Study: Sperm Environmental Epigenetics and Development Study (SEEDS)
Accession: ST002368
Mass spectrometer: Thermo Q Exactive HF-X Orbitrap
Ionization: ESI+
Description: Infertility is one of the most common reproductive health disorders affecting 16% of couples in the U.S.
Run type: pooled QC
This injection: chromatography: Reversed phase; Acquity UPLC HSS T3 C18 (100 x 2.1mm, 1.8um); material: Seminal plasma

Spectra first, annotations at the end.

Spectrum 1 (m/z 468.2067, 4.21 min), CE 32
84.044 60 C4H6NO+
84.081 47 C5H10N+
86.096 42 C5H12N+
110.071 146 C5H8N3+
129.102 61 C6H13N2O+
155.043 49 C4H8N2NaO3+
208.106 134 C8H15N3NaO2+
236.100 54 C9H15N3NaO3+
254.110 80 C6H16N5O6+
307.174 331 C13H24N4NaO3+
335.169 135
353.182 91 C16H25N4O5+
451.180 60 C18H28N4NaO8+
468.206 999 precursor
Spectrum 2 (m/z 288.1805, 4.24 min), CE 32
60.081 177 C3H10N+
70.065 372 C4H8N+
81.070 831 C6H9+
85.028 999 C4H5O2+
99.080 204 C6H11O+
109.065 353 C7H9O+
112.088 90
127.076 719 C7H11O2+
144.104 100
145.085 144 C7H13O3+
175.120 361
229.109 293
229.158 109
271.174 249
Spectrum 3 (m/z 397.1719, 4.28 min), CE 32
99.055 25
110.071 31
117.066 28
120.081 999 C8H10N+
127.050 25
129.101 38
207.113 29
235.107 41
253.119 135 C12H17N2O4+
274.119 127 C14H16N3O3+
379.161 36
Spectrum 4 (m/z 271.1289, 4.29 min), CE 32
84.080 189 C5H10N+
90.976 253
110.071 101
148.112 999 C10H14N+
200.916 104
256.903 136
Spectrum 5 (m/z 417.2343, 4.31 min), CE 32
70.065 746 C4H8N+
86.096 152 C5H12N+
110.072 28
120.066 33
171.076 28
183.149 999 C10H19N2O+
189.086 55 C7H13N2O4+
201.123 59 C9H17N2O3+
207.097 104 C7H15N2O5+
211.144 484 C11H19N2O2+
298.176 124 C14H24N3O4+
381.214 31
399.223 34
417.234 238 precursor

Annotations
1 (468.2067): C18H31N5NaO8+; most likely C18H31N5O8 as [M+Na]+. No structure assigned.
Chance of each structure for C18H31N5O8 [M+Na]+: 0.18 CC(C)C(NC(=O)C(N)CC(N)=O)C(=O)NC(C(=O)NC(CC(=O)O)C(=O)O)C(C)C (in silico) | 0.82 not listed
2 (288.1805): acylcarnitine; CAR 7:1;O; C14H25NO5; [M+H]+.
3 (397.1719): C17H25N4O7+; most likely C17H24N4O7 as [M+H]+. No structure assigned. Class: Polypeptides. Estimated probability 1.00.
Chance of each structure for C17H24N4O7 [M+H]+: 0.22 NCC(=O)NC(CO)C(=O)NC(Cc1ccccc1)C(=O)NC(CO)C(=O)O (in silico) | 0.78 not listed
4 (271.1289): Composition C12H19N2O5+; not identified further. Another ion of the same compound would help confirm this. Estimated probability 0.95.
5 (417.2343): C18H33N4O7+; most likely C18H32N4O7 as [M+H]+. No structure assigned. Class: Polypeptides.
Chance of each structure for C18H32N4O7 [M+H]+: 0.12 CC(C)CC(NC(=O)C1CCCN1)C(=O)NC(CO)C(=O)NC(C(=O)O)C(C)O (in silico) | 0.06 CCC(C)C(NC(=O)C1CCCN1)C(=O)NC(CO)C(=O)NC(C(=O)O)C(C)O (in silico) | 0.82 not listed
